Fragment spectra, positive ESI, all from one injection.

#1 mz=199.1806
+++ (above 30% of base peak): m/z 74.0970 [C4H12N+]; 100.0761 [C5H10NO+]
++ (10-30%): m/z 199.1806 [precursor]
+ (below 10%): m/z 55.0551; 72.0449 [C3H6NO+]; 83.0860 [C6H11+]; 127.0617; 194.9439
Result: Ion C11H23N2O+, likely [M+H]+ of C11H22N2O; structure open. Retention 610 s.
Chance of each structure for C11H22N2O [M+H]+: 3-cyclohexyl-1,1-diethylurea, CCN(CC)C(=O)NC1CCCCC1: 0.20 | something else: 0.80

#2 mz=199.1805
+++ (above 30% of base peak): m/z 74.0970 [C4H12N+]
++ (10-30%): m/z 100.0761 [C5H10NO+]; 199.1805 [precursor]
+ (below 10%): m/z 55.0549; 69.0705; 72.0451 [C3H6NO+]; 83.0861 [C6H11+]; 117.1023
Result: Ion C11H23N2O+, likely [M+H]+ of C11H22N2O; structure open. Retention 647 s.
Chance of each structure for C11H22N2O [M+H]+: 3-cyclohexyl-1,1-diethylurea, CCN(CC)C(=O)NC1CCCCC1: 0.20 | something else: 0.80

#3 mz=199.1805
+++ (above 30% of base peak): m/z 74.0970 [C4H12N+]; 100.0761 [C5H10NO+]
++ (10-30%): m/z 199.1804 [precursor]
+ (below 10%): m/z 55.0548; 72.0452 [C3H6NO+]; 83.0860 [C6H11+]; 117.1026; 162.0899; 181.7937
Result: Ion C11H23N2O+, likely [M+H]+ of C11H22N2O; structure open. Retention 642 s.
Chance of each structure for C11H22N2O [M+H]+: 3-cyclohexyl-1,1-diethylurea, CCN(CC)C(=O)NC1CCCCC1: 0.20 | something else: 0.80

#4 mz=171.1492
+++ (above 30% of base peak): m/z 72.0450 [C3H6NO+]; 89.0714 [C3H9N2O+]; 171.1493 [precursor]
++ (10-30%): m/z 83.0861 [C6H11+]
+ (below 10%): m/z 55.0548 [C4H7+]; 69.0704; 78.9150; 89.9403; 97.1019; 130.9668; 143.0859; 143.8157; 148.9769; 168.9278
Result: Ion C9H19N2O+, likely [M+H]+ of C9H18N2O; structure open. Retention 648 s.
Chance of each structure for C9H18N2O [M+H]+: 3-Cyclohexyl-1,1-dimethylurea, CN(C)C(=O)NC1CCCCC1: 0.28 | something else: 0.72

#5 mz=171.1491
+++ (above 30% of base peak): m/z 72.0450 [C3H6NO+]; 89.0714 [C3H9N2O+]; 171.1493 [precursor]
++ (10-30%): m/z 55.0550 [C4H7+]; 83.0861 [C6H11+]
+ (below 10%): m/z 69.0704; 89.9402; 125.9608; 130.9667; 148.9772
Result: Ion C9H19N2O+, likely [M+H]+ of C9H18N2O; structure open. Retention 659 s.
Chance of each structure for C9H18N2O [M+H]+: 3-Cyclohexyl-1,1-dimethylurea, CN(C)C(=O)NC1CCCCC1: 0.28 | something else: 0.72

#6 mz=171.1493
+++ (above 30% of base peak): m/z 72.0450 [C3H6NO+]; 89.0715 [C3H9N2O+]; 171.1493 [precursor]
++ (10-30%): m/z 83.0861 [C6H11+]
+ (below 10%): m/z 55.0550 [C4H7+]; 59.9029; 69.0705; 107.9506; 125.9609; 130.9666; 148.9769
Result: Ion C9H19N2O+, likely [M+H]+ of C9H18N2O; structure open. Retention 606 s.
Chance of each structure for C9H18N2O [M+H]+: 3-Cyclohexyl-1,1-dimethylurea, CN(C)C(=O)NC1CCCCC1: 0.28 | something else: 0.72

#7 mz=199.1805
+++ (above 30% of base peak): m/z 74.0970 [C4H12N+]; 100.0760 [C5H10NO+]
++ (10-30%): m/z 199.1806 [precursor]
+ (below 10%): m/z 55.0549; 69.0704 [C5H9+]; 72.0450 [C3H6NO+]; 83.0859 [C6H11+]; 117.1023
Result: Ion C11H23N2O+, likely [M+H]+ of C11H22N2O; structure open. Likely class: Organic carbonic acids and derivatives. Retention 631 s.
Chance of each structure for C11H22N2O [M+H]+: 3-cyclohexyl-1,1-diethylurea, CCN(CC)C(=O)NC1CCCCC1: 0.20 | something else: 0.80

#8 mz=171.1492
+++ (above 30% of base peak): m/z 72.0450 [C3H6NO+]; 89.0714 [C3H9N2O+]; 171.1492 [precursor]
++ (10-30%): m/z 83.0861 [C6H11+]
+ (below 10%): m/z 55.0550 [C4H7+]; 62.9908; 89.9403; 125.9616; 130.9665; 141.9704; 148.9771
Result: Ion C9H19N2O+, likely [M+H]+ of C9H18N2O; structure open. Retention 622 s.
Chance of each structure for C9H18N2O [M+H]+: 3-Cyclohexyl-1,1-dimethylurea, CN(C)C(=O)NC1CCCCC1: 0.28 | something else: 0.72

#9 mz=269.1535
+++ (above 30% of base peak): m/z 183.1170 [C14H15+]; 211.1124 [C15H15O+]; 269.1539 [precursor]
++ (10-30%): m/z 168.0934 [C13H12+•]; 169.1012 [C13H13+]
+ (below 10%): m/z 57.0706 [C4H9+]; 67.0549 [C5H7+]; 85.0649 [C5H9O+]; 87.0439 [C4H7O2+]; 95.0860 [C7H11+]; 107.0857 [C8H11+]; 113.0599 [C6H9O2+]; 146.0735; 155.0854 [C12H11+]; 157.1014 [C12H13+]; 171.0818 [C12H11O+]; 171.1170 [C13H15+]; 225.1646 [C17H21+]
Result: The ion is C18H21O2+. Retention 660 s.

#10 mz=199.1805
+++ (above 30% of base peak): m/z 74.0970 [C4H12N+]; 100.0761 [C5H10NO+]
++ (10-30%): m/z 199.1809 [precursor]
+ (below 10%): m/z 55.0549; 66.8841; 69.0705; 72.0450 [C3H6NO+]; 83.0861 [C6H11+]; 88.0211; 91.0714; 93.0706; 101.9543; 117.1026; 194.9443
Result: Ion C11H23N2O+, likely [M+H]+ of C11H22N2O; structure open. Likely class: Organic carbonic acids and derivatives. Retention 604 s.
Chance of each structure for C11H22N2O [M+H]+: 3-cyclohexyl-1,1-diethylurea, CCN(CC)C(=O)NC1CCCCC1: 0.20 | something else: 0.80

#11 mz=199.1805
+++ (above 30% of base peak): m/z 74.0970 [C4H12N+]; 100.0760 [C5H10NO+]
++ (10-30%): m/z 199.1808 [precursor]
+ (below 10%): m/z 55.0550; 56.8963; 69.0702; 72.0450 [C3H6NO+]; 81.0705; 83.0862 [C6H11+]; 102.9574; 117.1023; 152.8764; 194.9439
Result: Ion C11H23N2O+, likely [M+H]+ of C11H22N2O; structure open. Retention 615 s.
Chance of each structure for C11H22N2O [M+H]+: 3-cyclohexyl-1,1-diethylurea, CCN(CC)C(=O)NC1CCCCC1: 0.20 | something else: 0.80

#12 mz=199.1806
+++ (above 30% of base peak): m/z 74.0970 [C4H12N+]; 100.0760 [C5H10NO+]
++ (10-30%): m/z 199.1808 [precursor]
+ (below 10%): m/z 55.0548; 69.0705; 72.0451 [C3H6NO+]; 83.0858 [C6H11+]; 117.1026; 181.1010; 194.9433
Result: Ion C11H23N2O+, likely [M+H]+ of C11H22N2O; structure open. Retention 626 s.
Chance of each structure for C11H22N2O [M+H]+: 3-cyclohexyl-1,1-diethylurea, CCN(CC)C(=O)NC1CCCCC1: 0.20 | something else: 0.80

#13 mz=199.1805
+++ (above 30% of base peak): m/z 74.0970 [C4H12N+]; 100.0761 [C5H10NO+]
++ (10-30%): m/z 199.1806 [precursor]
+ (below 10%): m/z 55.0549; 55.9352; 69.0705; 72.0448 [C3H6NO+]; 83.0861 [C6H11+]; 112.8620; 117.1020; 194.9421
Result: Ion C11H23N2O+, likely [M+H]+ of C11H22N2O; structure open. Retention 599 s.
Chance of each structure for C11H22N2O [M+H]+: 3-cyclohexyl-1,1-diethylurea, CCN(CC)C(=O)NC1CCCCC1: 0.20 | something else: 0.80

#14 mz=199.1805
+++ (above 30% of base peak): m/z 74.0970 [C4H12N+]
++ (10-30%): m/z 100.0760 [C5H10NO+]; 199.1806 [precursor]
+ (below 10%): m/z 55.0548; 69.0703; 72.0449 [C3H6NO+]; 83.0861 [C6H11+]; 117.1021
Result: Ion C11H23N2O+, likely [M+H]+ of C11H22N2O; structure open. Retention 659 s.
Chance of each structure for C11H22N2O [M+H]+: 3-cyclohexyl-1,1-diethylurea, CCN(CC)C(=O)NC1CCCCC1: 0.20 | something else: 0.80

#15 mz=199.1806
+++ (above 30% of base peak): m/z 74.0970 [C4H12N+]; 100.0761 [C5H10NO+]
++ (10-30%): m/z 199.1803 [precursor]
+ (below 10%): m/z 55.0550; 69.0704; 72.0449 [C3H6NO+]; 77.9336; 83.0859 [C6H11+]; 117.1018; 184.1248
Result: Ion C11H23N2O+, likely [M+H]+ of C11H22N2O; structure open. Likely class: Organic carbonic acids and derivatives. Retention 653 s.
Chance of each structure for C11H22N2O [M+H]+: 3-cyclohexyl-1,1-diethylurea, CCN(CC)C(=O)NC1CCCCC1: 0.20 | something else: 0.80

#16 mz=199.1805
+++ (above 30% of base peak): m/z 74.0970 [C4H12N+]; 100.0760 [C5H10NO+]
++ (10-30%): m/z 199.1805 [precursor]
+ (below 10%): m/z 55.0550; 72.0449 [C3H6NO+]; 83.0862 [C6H11+]; 86.0808; 117.1025; 152.8766; 194.9426
Result: Ion C11H23N2O+, likely [M+H]+ of C11H22N2O; structure open. Retention 620 s.
Chance of each structure for C11H22N2O [M+H]+: 3-cyclohexyl-1,1-diethylurea, CCN(CC)C(=O)NC1CCCCC1: 0.20 | something else: 0.80

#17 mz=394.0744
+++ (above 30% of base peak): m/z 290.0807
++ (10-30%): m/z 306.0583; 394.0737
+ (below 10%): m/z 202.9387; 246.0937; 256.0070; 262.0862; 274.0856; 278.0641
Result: Unknown. Retention 604 s.

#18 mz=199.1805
+++ (above 30% of base peak): m/z 74.0970 [C4H12N+]
++ (10-30%): m/z 100.0760 [C5H10NO+]; 199.1806 [precursor]
+ (below 10%): m/z 55.0549; 69.0703; 72.0450 [C3H6NO+]; 78.0771; 83.0860 [C6H11+]; 117.1024; 119.1455; 129.9946
Result: Ion C11H23N2O+, likely [M+H]+ of C11H22N2O; structure open. Retention 664 s.
Chance of each structure for C11H22N2O [M+H]+: 3-cyclohexyl-1,1-diethylurea, CCN(CC)C(=O)NC1CCCCC1: 0.20 | something else: 0.80

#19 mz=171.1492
+++ (above 30% of base peak): m/z 72.0450 [C3H6NO+]; 89.0714 [C3H9N2O+]; 171.1493 [precursor]
++ (10-30%): m/z 55.0550 [C4H7+]; 83.0861 [C6H11+]
+ (below 10%): m/z 69.0702; 89.9404; 100.1122; 107.9509; 130.9671; 148.9770
Result: Ion C9H19N2O+, likely [M+H]+ of C9H18N2O; structure open. Retention 612 s.
Chance of each structure for C9H18N2O [M+H]+: 3-Cyclohexyl-1,1-dimethylurea, CN(C)C(=O)NC1CCCCC1: 0.28 | something else: 0.72

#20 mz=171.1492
+++ (above 30% of base peak): m/z 72.0450 [C3H6NO+]; 89.0714 [C3H9N2O+]; 171.1493 [precursor]
++ (10-30%): m/z 55.0549 [C4H7+]; 83.0861 [C6H11+]
+ (below 10%): m/z 69.0706; 89.9400; 95.9875; 107.9508; 125.9609; 130.9664; 142.9117; 143.0855; 148.9774
Result: Ion C9H19N2O+, likely [M+H]+ of C9H18N2O; structure open. Retention 638 s.
Chance of each structure for C9H18N2O [M+H]+: 3-Cyclohexyl-1,1-dimethylurea, CN(C)C(=O)NC1CCCCC1: 0.28 | something else: 0.72

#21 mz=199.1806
+++ (above 30% of base peak): m/z 74.0970 [C4H12N+]; 100.0761 [C5H10NO+]
++ (10-30%): m/z 199.1810 [precursor]
+ (below 10%): m/z 55.0550; 69.0707; 72.0450 [C3H6NO+]; 81.0706; 83.0862 [C6H11+]; 89.9725; 117.1023
Result: Ion C11H23N2O+, likely [M+H]+ of C11H22N2O; structure open. Retention 637 s.
Chance of each structure for C11H22N2O [M+H]+: 3-cyclohexyl-1,1-diethylurea, CCN(CC)C(=O)NC1CCCCC1: 0.20 | something else: 0.80

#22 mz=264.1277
+++ (above 30% of base peak): m/z 196.0651 [C7H10N5S+]; 208.0651 [C8H10N5S+]
++ (10-30%): m/z 69.0705 [C5H9+]; 264.1276 [precursor]
+ (below 10%): m/z 148.0617; 166.0722; 179.0386; 181.0415; 217.9748
Result: Ion C12H18N5S+, likely [M+H]+ of C12H17N5S; structure open. Likely class: Imidazopyrimidines. Retention 596 s.
Chance of each structure for C12H17N5S [M+H]+: CSc1nc(NCC=C(C)C)c2ncn(C)c2n1: 0.50 | CSc1nc(NCC=C(C)C)c2c(ncn2C)n1: 0.09 | CSc1nc(NCC=C(C)C)c2n[nH]c(C)c2n1: 0.03 | something else: 0.38

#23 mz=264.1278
+++ (above 30% of base peak): m/z 196.0652 [C7H10N5S+]; 208.0651 [C8H10N5S+]
++ (10-30%): m/z 69.0705 [C5H9+]; 264.1272 [precursor]
+ (below 10%): m/z 51.8984; 148.0619; 179.0382; 196.0859; 250.8249
Result: Ion C12H18N5S+, likely [M+H]+ of C12H17N5S; structure open. Retention 601 s.
Chance of each structure for C12H17N5S [M+H]+: CSc1nc(NCC=C(C)C)c2ncn(C)c2n1: 0.50 | CSc1nc(NCC=C(C)C)c2c(ncn2C)n1: 0.09 | CSc1nc(NCC=C(C)C)c2n[nH]c(C)c2n1: 0.03 | something else: 0.38

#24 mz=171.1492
+++ (above 30% of base peak): m/z 72.0450 [C3H6NO+]; 89.0714 [C3H9N2O+]; 171.1492 [precursor]
++ (10-30%): m/z 83.0860 [C6H11+]
+ (below 10%): m/z 55.0549 [C4H7+]; 69.0702; 89.9401; 130.9665; 148.9766
Result: Ion C9H19N2O+, likely [M+H]+ of C9H18N2O; structure open. Retention 596 s.
Chance of each structure for C9H18N2O [M+H]+: 3-Cyclohexyl-1,1-dimethylurea, CN(C)C(=O)NC1CCCCC1: 0.28 | something else: 0.72

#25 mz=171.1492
+++ (above 30% of base peak): m/z 72.0450 [C3H6NO+]; 89.0714 [C3H9N2O+]; 171.1492 [precursor]
++ (10-30%): m/z 55.0549 [C4H7+]; 83.0860 [C6H11+]
+ (below 10%): m/z 60.0046; 107.9513; 148.9771
Result: Ion C9H19N2O+, likely [M+H]+ of C9H18N2O; structure open. Retention 617 s.
Chance of each structure for C9H18N2O [M+H]+: 3-Cyclohexyl-1,1-dimethylurea, CN(C)C(=O)NC1CCCCC1: 0.28 | something else: 0.72

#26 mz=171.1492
+++ (above 30% of base peak): m/z 72.0450 [C3H6NO+]; 89.0714 [C3H9N2O+]; 171.1493 [precursor]
++ (10-30%): m/z 55.0549 [C4H7+]; 83.0861 [C6H11+]
+ (below 10%): m/z 69.0705; 89.9406; 106.9478; 122.9129; 130.9667; 148.9769
Result: Ion C9H19N2O+, likely [M+H]+ of C9H18N2O; structure open. Retention 601 s.
Chance of each structure for C9H18N2O [M+H]+: 3-Cyclohexyl-1,1-dimethylurea, CN(C)C(=O)NC1CCCCC1: 0.28 | something else: 0.72

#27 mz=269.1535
+++ (above 30% of base peak): m/z 183.1169 [C14H15+]; 269.1536 [precursor]
++ (10-30%): m/z 169.1010 [C13H13+]; 211.1121 [C15H15O+]
+ (below 10%): m/z 57.0704 [C4H9+]; 71.0860 [C5H11+]; 81.0705 [C6H9+]; 85.0650 [C5H9O+]; 89.9358; 168.0934 [C13H12+•]; 171.1170 [C13H15+]; 184.1241; 185.0952; 197.1326 [C15H17+]; 212.1201; 224.9571; 225.1643 [C17H21+]
Result: The ion is C18H21O2+. Retention 649 s.

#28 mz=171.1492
+++ (above 30% of base peak): m/z 72.0450 [C3H6NO+]; 89.0714 [C3H9N2O+]; 171.1492 [precursor]
++ (10-30%): m/z 83.0861 [C6H11+]
+ (below 10%): m/z 55.0549 [C4H7+]; 57.0705; 69.0704; 89.1008; 89.9403; 106.9874; 107.9508; 125.9611; 130.1263; 130.9668; 148.9771
Result: Ion C9H19N2O+, likely [M+H]+ of C9H18N2O; structure open. Retention 653 s.
Chance of each structure for C9H18N2O [M+H]+: 3-Cyclohexyl-1,1-dimethylurea, CN(C)C(=O)NC1CCCCC1: 0.28 | something else: 0.72

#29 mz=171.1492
+++ (above 30% of base peak): m/z 72.0450 [C3H6NO+]; 89.0714 [C3H9N2O+]; 171.1492 [precursor]
++ (10-30%): m/z 55.0549 [C4H7+]; 83.0861 [C6H11+]
+ (below 10%): m/z 69.0704; 82.0550; 89.9403; 107.9510; 130.9672; 148.9771; 156.8252
Result: Ion C9H19N2O+, likely [M+H]+ of C9H18N2O; structure open. Retention 633 s.
Chance of each structure for C9H18N2O [M+H]+: 3-Cyclohexyl-1,1-dimethylurea, CN(C)C(=O)NC1CCCCC1: 0.28 | something else: 0.72

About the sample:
Source: Nodularia sphaerocarpa PCC 7804
Acquired on: Q Exactive HF
Setting: shaking flask culture
Extract: solid phase extraction
Material: culture supernatant
Dataset: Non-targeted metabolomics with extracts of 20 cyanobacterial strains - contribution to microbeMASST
